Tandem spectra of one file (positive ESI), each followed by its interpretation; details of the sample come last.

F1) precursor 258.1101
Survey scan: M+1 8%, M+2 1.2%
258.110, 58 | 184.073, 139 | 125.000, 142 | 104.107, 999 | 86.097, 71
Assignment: Level 2: Glycero-3-phosphocholine | C8H20NO6P | [M+H]+ | C[N+](C)(C)CCOP(=O)([O-])OCC(O)CO. Observed at 432 s. Energy setting: 35.
Fragment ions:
86.097: C5H12N+
104.107: C5H14NO+
125.000: C2H6O4P+
184.073: C5H15NO4P+ (loss of C3H6O2)
258.110: C8H21NO6P+ precursor

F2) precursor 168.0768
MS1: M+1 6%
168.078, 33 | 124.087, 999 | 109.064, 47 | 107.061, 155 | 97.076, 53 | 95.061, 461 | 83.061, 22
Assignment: Spinacine, O=C(O)C1Cc2[nH]cnc2CN1; C7H9N3O2, [M+H]+. No standard was run. Observed at 421 s. Energy setting: 35.
Structure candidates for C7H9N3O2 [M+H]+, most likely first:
Spinacine, O=C(O)C1Cc2[nH]cnc2CN1, p=0.97
other, p=0.03
Fragment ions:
95.061: C5H7N2+ (loss of C2H3NO2)
97.076: C5H9N2+ (loss of C2HNO2)
107.061: C6H7N2+ (loss of CH3NO2)
124.087: C6H10N3+ (loss of CO2)
168.078: C7H10N3O2+ precursor

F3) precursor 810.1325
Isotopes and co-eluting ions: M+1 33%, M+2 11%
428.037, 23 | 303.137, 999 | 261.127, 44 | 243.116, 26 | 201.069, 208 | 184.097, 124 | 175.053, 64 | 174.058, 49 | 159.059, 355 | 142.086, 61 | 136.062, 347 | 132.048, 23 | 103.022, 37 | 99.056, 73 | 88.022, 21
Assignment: Formula C23H38N7O17P3S, ion [M+H]+. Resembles Acetyl-CoA (CC(=O)SCCN=C(O)CCN=C(O)C(O)C(C)(C)COP(=O)(O)OP(=O)(O)OCC1OC(n2cnc3c(N)ncnc32)C(O)C1OP(=O)(O)O) but not peak for peak; possibly an isomer. Observed at 409 s. Energy setting: 35.
Fragment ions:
136.062: C5H6N5+
159.059: C6H11N2OS+

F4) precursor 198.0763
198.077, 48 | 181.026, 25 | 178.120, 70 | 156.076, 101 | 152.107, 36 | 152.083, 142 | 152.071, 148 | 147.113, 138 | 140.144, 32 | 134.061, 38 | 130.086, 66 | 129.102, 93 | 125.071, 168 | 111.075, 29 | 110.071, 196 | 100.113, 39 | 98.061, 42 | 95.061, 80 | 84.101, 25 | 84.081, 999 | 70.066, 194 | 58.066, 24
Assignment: Composition C9H12NO4+; not identified further. Observed at 403 s. Energy setting: 35.
Fragment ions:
70.066: C4H8N+
84.081: C5H10N+
98.061: C5H8NO+
152.071: C8H10NO2+ (loss of CH2O2)
198.077: C9H12NO4+ precursor

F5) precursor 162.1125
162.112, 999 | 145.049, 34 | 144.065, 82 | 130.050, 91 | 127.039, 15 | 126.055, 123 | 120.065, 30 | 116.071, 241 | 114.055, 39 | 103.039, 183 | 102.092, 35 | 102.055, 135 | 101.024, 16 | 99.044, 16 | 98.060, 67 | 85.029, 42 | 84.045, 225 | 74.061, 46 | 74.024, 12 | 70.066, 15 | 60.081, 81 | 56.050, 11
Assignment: Composition C7H16NO3+; not identified further. Observed at 388 s. Energy setting: 35.
Fragment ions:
56.050: C3H6N+
60.081: C3H10N+
70.066: C4H8N+ (loss of C3H8O3)
74.024: C2H4NO2+ (loss of C5H12O)
74.061: C3H8NO+ (loss of C4H8O2)
84.045: C4H6NO+ (loss of C3H10O2)
85.029: C4H5O2+ (loss of C3H11NO)
98.060: C5H8NO+ (loss of C2H8O2)
99.044: C5H7O2+ (loss of C2H9NO)
102.055: C4H8NO2+ (loss of C3H8O)
102.092: C5H12NO+ (loss of C2H4O2)
103.039: C4H7O3+ (loss of C3H9N)
114.055: C5H8NO2+ (loss of C2H8O)
116.071: C5H10NO2+ (loss of C2H6O)
120.065: C4H10NO3+ (loss of C3H6)
162.112: C7H16NO3+ precursor

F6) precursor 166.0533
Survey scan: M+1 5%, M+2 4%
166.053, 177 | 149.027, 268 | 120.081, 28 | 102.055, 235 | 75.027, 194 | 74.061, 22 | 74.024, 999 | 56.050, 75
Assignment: Putatively Methionine sulfoxide (C5H11NO3S, [M+H]+): CS(=O)CCC(N)C(=O)O. Observed at 391 s. Energy setting: 35.
Fragment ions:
56.050: C3H6N+
74.024: C2H4NO2+ (loss of C3H8OS)
74.061: C3H8NO+ (loss of C2H4O2S)
102.055: C4H8NO2+ (piece *CCC(N)C(=O)O)
149.027: C5H9O3S+ (loss of NH3)
166.053: C5H12NO3S+ precursor

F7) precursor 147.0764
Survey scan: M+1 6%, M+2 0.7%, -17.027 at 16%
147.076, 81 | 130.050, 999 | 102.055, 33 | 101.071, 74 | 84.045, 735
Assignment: Neutral formula C5H10N2O3 ([M+H]+); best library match Glutamine, SMILES N=C(O)CCC(N)C(=O)O. Observed at 463 s. Energy setting: 35.
Fragment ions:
84.045: C4H6NO+ (loss of CH5NO2)
101.071: C4H9N2O+ (loss of CH2O2)
102.055: C4H8NO2+ (loss of CH3NO)
130.050: C5H8NO3+ (loss of NH3)
147.076: C5H11N2O3+ precursor

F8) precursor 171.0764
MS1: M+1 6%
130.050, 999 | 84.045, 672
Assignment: Composition C7H11N2O3+; not identified further. Observed at 454 s. Energy setting: 35.
Fragment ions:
84.045: C4H6NO+ (loss of C3H5NO2)
130.050: C5H8NO3+ (loss of C2H3N)

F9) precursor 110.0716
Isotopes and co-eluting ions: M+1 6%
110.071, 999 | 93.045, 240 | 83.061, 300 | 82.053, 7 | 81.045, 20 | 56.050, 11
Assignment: Composition C5H8N3+; not identified further. Observed at 440 s. Energy setting: 35.
Fragment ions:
81.045: C4H5N2+ (loss of CH3N)
83.061: C4H7N2+ (loss of HCN)
93.045: C5H5N2+ (loss of NH3)
110.071: C5H8N3+ precursor

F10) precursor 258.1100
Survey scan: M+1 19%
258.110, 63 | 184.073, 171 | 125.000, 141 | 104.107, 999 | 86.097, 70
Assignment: [M+H]+ of Glycero-3-phosphocholine (C8H20NO6P); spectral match. [N+](C)(C)(C)CCOP(=O)([O-])OCC(O)CO. Observed at 455 s. Energy setting: 35.
Fragment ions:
86.097: C5H12N+
104.107: C5H14NO+
125.000: C2H6O4P+
184.073: C5H15NO4P+ (loss of C3H6O2)
258.110: C8H21NO6P+ precursor

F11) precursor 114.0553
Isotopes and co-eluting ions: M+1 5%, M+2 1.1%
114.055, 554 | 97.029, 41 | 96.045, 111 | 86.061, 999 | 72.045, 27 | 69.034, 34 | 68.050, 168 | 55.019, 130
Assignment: Composition C5H8NO2+; not identified further. Observed at 409 s. Energy setting: 35.
Structure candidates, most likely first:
5-aminolevulinic acid, NCC(=O)CCC(=O)O as [M+H-H2O]+, p=0.22
N=C1CCCC(=O)O1 as [M+H]+ (in silico), p=0.08
Glutarimide, O=C1CCCC(=O)N1 as [M+H]+, p=0.07
other, p=0.63
Fragment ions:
55.019: C3H3O+ (loss of C2H5NO)
68.050: C4H6N+ (loss of CH2O2)
86.061: C4H8NO+ (loss of CO)
96.045: C5H6NO+ (loss of H2O)
97.029: C5H5O2+ (loss of NH3)
114.055: C5H8NO2+ precursor

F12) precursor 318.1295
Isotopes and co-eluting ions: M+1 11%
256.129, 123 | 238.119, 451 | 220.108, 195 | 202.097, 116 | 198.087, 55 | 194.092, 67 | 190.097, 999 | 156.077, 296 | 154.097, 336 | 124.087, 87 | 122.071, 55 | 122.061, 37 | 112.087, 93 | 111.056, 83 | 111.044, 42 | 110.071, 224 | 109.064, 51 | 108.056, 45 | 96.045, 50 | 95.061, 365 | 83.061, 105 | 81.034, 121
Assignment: Ion C12H20N3O7+, likely [M+H]+ of C12H19N3O7; structure open. Observed at 438 s. Energy setting: 35.
Structure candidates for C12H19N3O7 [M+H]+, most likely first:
<small>D</small>-Fructose-<small>L</small>-histidine, O=C(O)C(Cc1cnc[nH]1)NCC(=O)C(O)C(O)C(O)CO, p=0.20
N-(1-Deoxy-1-fructosyl)histidine, O=C(O)C(Cc1c[nH]cn1)NCC1(O)OC(CO)C(O)C1O, p=0.12
O=C(O)C(Cc1cnc[nH]1)NCC1(O)OCC(O)C(O)C1O, p=0.05
other, p=0.63
Fragment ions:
81.034: C5H5O+
83.061: C4H7N2+
95.061: C5H7N2+
96.045: C5H6NO+
108.056: C5H6N3+
110.071: C5H8N3+
111.044: C6H7O2+
111.056: C5H7N2O+
112.087: C5H10N3+
122.071: C6H8N3+
124.087: C6H10N3+
154.097: C7H12N3O+
156.077: C6H10N3O2+
190.097: C10H12N3O+
194.092: C9H12N3O2+
198.087: C8H12N3O3+
202.097: C11H12N3O+
220.108: C11H14N3O2+ (loss of CH6O5)
238.119: C11H16N3O3+ (loss of CH4O4)
256.129: C11H18N3O4+ (loss of CH2O3)

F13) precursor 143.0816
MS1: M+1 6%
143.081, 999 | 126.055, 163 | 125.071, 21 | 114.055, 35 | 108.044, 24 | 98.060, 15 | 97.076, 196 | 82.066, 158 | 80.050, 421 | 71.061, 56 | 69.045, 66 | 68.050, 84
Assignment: Ion C6H11N2O2+, likely [M+H]+ of C6H10N2O2; structure open. Observed at 415 s. Energy setting: 35.
Structure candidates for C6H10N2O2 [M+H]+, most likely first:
5-iminopiperidine-2-carboxylic acid, N=C1CCC(C(=O)O)NC1, p=0.23
4-iminopiperidine-2-carboxylic acid, N=C1CCNC(C(=O)O)C1, p=0.04
other, p=0.73
Fragment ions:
68.050: C4H6N+ (loss of C2H5NO2)
69.045: C3H5N2+ (loss of C3H6O2)
71.061: C3H7N2+ (loss of C3H4O2)
80.050: C5H6N+ (loss of CH5NO2)
82.066: C5H8N+ (loss of CH3NO2)
97.076: C5H9N2+ (loss of CH2O2)
108.044: C6H6NO+ (loss of H2O + NH3)
114.055: C5H8NO2+ (loss of CH3N)
125.071: C6H9N2O+ (loss of H2O)
126.055: C6H8NO2+ (loss of NH3)
143.081: C6H11N2O2+ precursor

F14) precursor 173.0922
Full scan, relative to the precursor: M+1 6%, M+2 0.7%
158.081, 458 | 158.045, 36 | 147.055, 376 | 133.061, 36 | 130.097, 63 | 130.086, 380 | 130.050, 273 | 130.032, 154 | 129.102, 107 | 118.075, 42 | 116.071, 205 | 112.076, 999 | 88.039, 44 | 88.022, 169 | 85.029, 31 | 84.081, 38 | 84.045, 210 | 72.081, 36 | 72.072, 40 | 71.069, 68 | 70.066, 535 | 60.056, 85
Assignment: Ion C7H13N2O3+, likely [M+H]+ of C7H12N2O3; structure open. Observed at 379 s. Energy setting: 35.
Structure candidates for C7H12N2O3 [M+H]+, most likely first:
Glycyl-L-proline, NCC(=O)N1CCCC1C(=O)O, p=0.07
1-acetyl-N-hydroxypyrrolidine-2-carboxamide, CC(=O)N1CCCC1C(=O)NO, p=0.06
other, p=0.87
Fragment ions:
70.066: C4H8N+
84.045: C4H6NO+ (loss of C3H7NO2)
88.039: C3H6NO2+ (loss of C4H7NO)
112.076: C6H10NO+ (loss of CH3NO2)
116.071: C5H10NO2+ (loss of C2H3NO)
129.102: C6H13N2O+ (loss of CO2)
130.050: C5H8NO3+ (loss of C2H5N)
130.086: C6H12NO2+ (loss of HNCO)

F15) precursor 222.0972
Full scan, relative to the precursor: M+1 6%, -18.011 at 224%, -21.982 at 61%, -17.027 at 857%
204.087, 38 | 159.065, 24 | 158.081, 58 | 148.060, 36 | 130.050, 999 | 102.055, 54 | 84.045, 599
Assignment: Ion C8H16NO6+, likely [M+H]+ of C8H15NO6; structure open. Observed at 409 s. Energy setting: 35.
Structure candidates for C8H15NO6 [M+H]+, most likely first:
2-amino-5-(1,3-dihydroxypropan-2-yloxy)-5-oxopentanoic acid, NC(CCC(=O)OC(CO)CO)C(=O)O, p=0.28
CC(NC(CCC(=O)O)C(=O)O)C(O)O (in silico), p=0.03
2-amino-5-(2,3-dihydroxypropoxy)-5-oxopentanoic acid, NC(CCC(=O)OCC(O)CO)C(=O)O (in silico), p=0.03
other, p=0.66
Fragment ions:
84.045: C4H6NO+
102.055: C4H8NO2+
130.050: C5H8NO3+ (loss of C3H8O3)
158.081: C7H12NO3+ (loss of CH2O2 + H2O)

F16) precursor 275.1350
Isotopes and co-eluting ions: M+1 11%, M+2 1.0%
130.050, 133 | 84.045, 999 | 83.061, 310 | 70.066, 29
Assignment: Ion C10H19N4O5+, likely [M+H]+ of C10H18N4O5; structure open. Observed at 415 s. Energy setting: 70.
Structure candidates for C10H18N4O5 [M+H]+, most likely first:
H-Gln-Gln-OH, NC(=O)CCC(N)C(=O)NC(CCC(N)=O)C(=O)O, p=0.17
Glutaminyl-Gamma-glutamate, NC(=O)CCC(N)C(=O)NC(=O)CCC(N)C(=O)O, p=0.03
other, p=0.80
Fragment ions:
83.061: C4H7N2+
84.045: C4H6NO+
130.050: C5H8NO3+

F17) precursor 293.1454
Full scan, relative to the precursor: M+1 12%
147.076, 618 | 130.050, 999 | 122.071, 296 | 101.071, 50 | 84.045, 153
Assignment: Composition C10H21N4O6+; not identified further. Observed at 452 s. Energy setting: 35.
Fragment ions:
84.045: C4H6NO+
101.071: C4H9N2O+
122.071: C6H8N3+
130.050: C5H8NO3+
147.076: C5H11N2O3+

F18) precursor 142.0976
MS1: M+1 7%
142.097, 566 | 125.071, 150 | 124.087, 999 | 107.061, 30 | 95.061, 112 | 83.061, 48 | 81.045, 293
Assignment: Putatively Histidinol (C6H11N3O, [M+H]+): NC(CO)Cc1cnc[nH]1. Observed at 435 s. Energy setting: 35.
Fragment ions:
81.045: C4H5N2+ (piece *Cc1cnc[nH]1)
83.061: C4H7N2+ (piece *Cc1cnc[nH]1)
95.061: C5H7N2+ (loss of CH5NO)
107.061: C6H7N2+ (loss of H2O + NH3)
124.087: C6H10N3+ (loss of H2O)
125.071: C6H9N2O+ (loss of NH3)
142.097: C6H12N3O+ precursor

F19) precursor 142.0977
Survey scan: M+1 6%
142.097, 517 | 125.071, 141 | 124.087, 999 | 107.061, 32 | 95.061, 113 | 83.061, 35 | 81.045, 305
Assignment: [M+H]+ of Histidinol (C6H11N3O); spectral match. [nH]1cncc1CC(N)CO. Observed at 457 s. Energy setting: 35.
Fragment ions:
81.045: C4H5N2+ (piece *Cc1cnc[nH]1)
83.061: C4H7N2+ (piece *Cc1cnc[nH]1)
95.061: C5H7N2+ (loss of CH5NO)
107.061: C6H7N2+ (loss of H2O + NH3)
124.087: C6H10N3+ (loss of H2O)
125.071: C6H9N2O+ (loss of NH3)
142.097: C6H12N3O+ precursor

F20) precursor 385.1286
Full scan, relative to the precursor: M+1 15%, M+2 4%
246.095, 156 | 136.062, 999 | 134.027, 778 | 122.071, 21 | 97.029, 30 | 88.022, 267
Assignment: S-adenosylhomocysteine, Nc1ncnc2c1ncn2C1OC(CSCCC(N)C(=O)O)C(O)C1O; C14H20N6O5S, [M+H]+. No standard was run. Class: 5'-deoxyribonucleosides. Observed at 388 s. Energy setting: 40.
Structure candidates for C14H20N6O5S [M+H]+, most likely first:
S-adenosylhomocysteine, Nc1ncnc2c1ncn2C1OC(CSCCC(N)C(=O)O)C(O)C1O, p=0.91
other, p=0.09
Fragment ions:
88.022: C3H6NS+
134.027: C4H8NO2S+ (piece *SCCC(N)C(=O)O)
136.062: C5H6N5+ protonated adenine
246.095: C12H14N4S+•

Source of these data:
Sample origin: Saccharomyces cerevisiae
Mass spectrometer: Thermo Q Exactive Orbitrap
Extract: 80% methanol
Medium: yeast Synthetic Complete Medium
Genotype: histone H3 H113N mutant
Material: yeast cells
Title: A pathogenic role for histone H3 copper reductase activity in a yeast model of Friedreich’s Ataxia
Repository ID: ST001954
